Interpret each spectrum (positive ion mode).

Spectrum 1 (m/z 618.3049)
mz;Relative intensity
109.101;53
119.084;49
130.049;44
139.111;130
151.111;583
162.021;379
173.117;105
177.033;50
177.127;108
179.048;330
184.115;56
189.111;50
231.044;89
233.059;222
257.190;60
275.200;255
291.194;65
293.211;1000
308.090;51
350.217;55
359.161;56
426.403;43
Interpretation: Likely formula C28H47N3O10S ([M+H]+, ion C28H48N3O10S+). Likely class: Carboxylic acids and derivatives. Confidence 0.93. It comes off at 10.4 min.
Peak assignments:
  109.101: C8H13+
  119.084: C9H11+
  130.049: C5H8NO3+
  139.111: C9H15O+
  151.111: C10H15O+
  162.021: C5H8NO3S+
  173.117: C9H17O3+
  177.127: C12H17O+
  184.115: C10H18NS+
  189.111: C9H17O4+
  231.044: C4H11N2O9+
  257.190: C18H25O+
  275.200: C18H27O2+
  291.194: C18H27O3+
  293.211: C18H29O3+
  359.161: C16H27N2O5S+
Ranked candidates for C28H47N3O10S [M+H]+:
  CCCCCC(=O)C=CC(SCC(NC(=O)CCC(N)C(=O)O)C(=O)NCC(=O)O)C(O)CCCCCCCC(=O)O (in silico) 13%
  CCCCCC(=O)CC(SCC(NC(=O)CCC(N)C(=O)O)C(=O)NCC(=O)O)C1OC1CCCCCCCC(=O)O (in silico) 3%
  other 84%

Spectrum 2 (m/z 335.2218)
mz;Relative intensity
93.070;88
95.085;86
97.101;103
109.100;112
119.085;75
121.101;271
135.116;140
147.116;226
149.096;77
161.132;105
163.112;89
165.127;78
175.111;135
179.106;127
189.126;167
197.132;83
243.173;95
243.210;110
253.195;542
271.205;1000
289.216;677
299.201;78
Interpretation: Likely formula C20H30O4 ([M+H]+, ion C20H31O4+). Confidence 0.91. It comes off at 10.6 min.
Peak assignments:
  93.070: C7H9+
  95.085: C7H11+
  97.101: C7H13+
  109.100: C8H13+
  119.085: C9H11+
  121.101: C9H13+
  135.116: C10H15+
  147.116: C11H15+ (loss of C9H16O4)
  149.096: C10H13O+ (loss of C10H18O3)
  161.132: C12H17+ (loss of C8H14O4)
  163.112: C11H15O+ (loss of C9H16O3)
  165.127: C11H17O+ (loss of C9H14O3)
  175.111: C12H15O+ (loss of C8H16O3)
  179.106: C11H15O2+ (loss of C9H16O2)
  189.126: C13H17O+ (loss of C7H14O3)
  243.173: C17H23O+ (loss of C3H8O3)
  243.210: C18H27+ (loss of C2H4O4)
  253.195: C19H25+ (loss of CH6O4)
  271.205: C19H27O+ (loss of CH2O2 + H2O)
  289.216: C19H29O2+ (loss of CH2O2)
Ranked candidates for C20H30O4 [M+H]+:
  C=CC1(C)CC(O)C2(CCC3C(C)(C(=O)O)CCCC3(C)C2=O)C1 11%
  8alpha-8-Hydroxy-12-oxo-13-abieten-18-oic acid, CC(C)C1=CC2(O)CCC3C(C)(C(=O)O)CCCC3(C)C2CC1=O 5%
  CC1C(=O)C23CCC4C(C)(C(=O)O)CCCC4(C)C2(O)CCC1C3 4%
  other 80%

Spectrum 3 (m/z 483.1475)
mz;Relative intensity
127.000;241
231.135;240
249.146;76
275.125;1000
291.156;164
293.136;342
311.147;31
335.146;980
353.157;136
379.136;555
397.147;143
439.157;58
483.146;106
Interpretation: Likely formula C20H28O12 ([M+Na]+, ion C20H28NaO12+). Confidence 0.98. It comes off at 10.6 min.
Peak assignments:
  127.000: C3H4NaO4+
  231.135: C13H20NaO2+
  249.146: C13H22NaO3+
  275.125: C14H20NaO4+
  379.136: C19H23O8+ (loss of CH5NaO4)
  397.147: C19H25O9+ (loss of CH3NaO3)
  483.146: C20H28NaO12+ precursor

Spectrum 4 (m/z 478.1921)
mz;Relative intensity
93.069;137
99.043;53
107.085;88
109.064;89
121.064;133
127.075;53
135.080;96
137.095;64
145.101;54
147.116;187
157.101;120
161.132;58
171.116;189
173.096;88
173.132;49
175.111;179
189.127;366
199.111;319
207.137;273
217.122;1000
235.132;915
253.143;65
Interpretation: Ion formula probably C20H32NO12+. Confidence 0.73. It comes off at 10.6 min.
Peak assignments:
  93.069: C7H9+
  99.043: C5H7O2+
  107.085: C8H11+
  109.064: C7H9O+
  121.064: C8H9O+
  127.075: C7H11O2+
  135.080: C9H11O+
  137.095: C9H13O+
  145.101: C11H13+
  147.116: C11H15+
  157.101: C12H13+
  161.132: C12H17+
  171.116: C13H15+
  173.096: C12H13O+
  173.132: C13H17+
  175.111: C12H15O+
  189.127: C13H17O+
  199.111: C14H15O+
  207.137: C13H19O2+
  217.122: C14H17O2+
  235.132: C14H19O3+
  253.143: C14H21O4+

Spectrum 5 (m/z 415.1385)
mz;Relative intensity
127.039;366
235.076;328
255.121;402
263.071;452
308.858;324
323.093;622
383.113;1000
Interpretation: Unknown. It comes off at 10.6 min.

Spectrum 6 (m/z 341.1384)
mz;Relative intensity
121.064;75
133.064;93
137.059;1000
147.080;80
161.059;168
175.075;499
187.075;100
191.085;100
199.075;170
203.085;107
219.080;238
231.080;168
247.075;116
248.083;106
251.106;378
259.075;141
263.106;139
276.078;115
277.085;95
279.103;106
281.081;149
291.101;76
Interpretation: Ion formula C20H21O5+; adduct and structure open. Confidence 1.00. It comes off at 10.6 min.
Peak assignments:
  121.064: C8H9O+
  133.064: C9H9O+
  137.059: C8H9O2+
  147.080: C10H11O+ (loss of C10H10O4)
  161.059: C10H9O2+ (loss of C10H12O3)
  175.075: C11H11O2+ (loss of C9H10O3)
  187.075: C12H11O2+ (loss of C8H10O3)
  191.085: C15H11+ (loss of C5H10O5)
  199.075: C13H11O2+ (loss of C7H10O3)
  203.085: C16H11+ (loss of C4H10O5)
  219.080: C16H11O+ (loss of C4H10O4)
  231.080: C17H11O+ (loss of C3H10O4)
  247.075: C17H11O2+ (loss of C3H10O3)
  248.083: C17H12O2+•
  251.106: C17H15O2+ (loss of C3H6O3)
  263.106: C18H15O2+ (loss of C2H6O3)
  277.085: C18H13O3+ (loss of C2H8O2)
  291.101: C19H15O3+ (loss of CH6O2)
Ranked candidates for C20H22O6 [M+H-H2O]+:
  Dehydrodiconiferyl alcohol, COc1cc(C2Oc3c(OC)cc(C=CCO)cc3C2CO)ccc1O 9%
  COc1cc(C2Oc3cc(C=CCO)cc(OC)c3C2CO)ccc1O 3%
  other 88%

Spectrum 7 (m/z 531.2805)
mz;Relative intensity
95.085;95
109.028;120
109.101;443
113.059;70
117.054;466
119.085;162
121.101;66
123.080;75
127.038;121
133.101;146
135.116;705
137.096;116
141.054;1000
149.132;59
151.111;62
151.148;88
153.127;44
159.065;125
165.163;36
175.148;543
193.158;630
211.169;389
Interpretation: Ion formula C26H43O11+; adduct and structure open. Confidence 0.99. It comes off at 11.0 min.
Peak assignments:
  95.085: C7H11+
  109.028: C6H5O2+
  109.101: C8H13+
  113.059: C6H9O2+
  117.054: C5H9O3+
  119.085: C9H11+
  121.101: C9H13+
  123.080: C8H11O+
  127.038: C6H7O3+
  133.101: C10H13+
  135.116: C10H15+
  137.096: C9H13O+
  141.054: C7H9O3+
  149.132: C11H17+
  151.111: C10H15O+
  151.148: C11H19+
  153.127: C10H17O+
  159.065: C7H11O4+
  175.148: C13H19+
  193.158: C13H21O+
  211.169: C13H23O2+

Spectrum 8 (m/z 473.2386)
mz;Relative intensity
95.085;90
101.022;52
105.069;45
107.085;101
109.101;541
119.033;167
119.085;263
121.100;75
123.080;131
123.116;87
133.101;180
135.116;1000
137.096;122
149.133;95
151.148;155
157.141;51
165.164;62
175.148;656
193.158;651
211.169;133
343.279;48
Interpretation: Ion formula C23H37O10+; adduct and structure open. Likely class: Fatty Acyls. Confidence 0.99. It comes off at 11.0 min.
Peak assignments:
  95.085: C7H11+
  101.022: C4H5O3+
  105.069: C8H9+
  107.085: C8H11+
  109.101: C8H13+
  119.033: C4H7O4+
  119.085: C9H11+
  121.100: C9H13+
  123.080: C8H11O+
  123.116: C9H15+
  133.101: C10H13+
  135.116: C10H15+
  137.096: C9H13O+
  149.133: C11H17+
  151.148: C11H19+
  165.164: C12H21+
  175.148: C13H19+
  193.158: C13H21O+
  211.169: C13H23O2+

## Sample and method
Species: Sorghum bicolor
Acquired on: Orbitrap Fusion
Sample: method: HSS T3 reversed-phase LC, positive ESI, Orbitrap Fusion; material: root; strain: accession PI56
Project: Sorghum Root Metabolomics
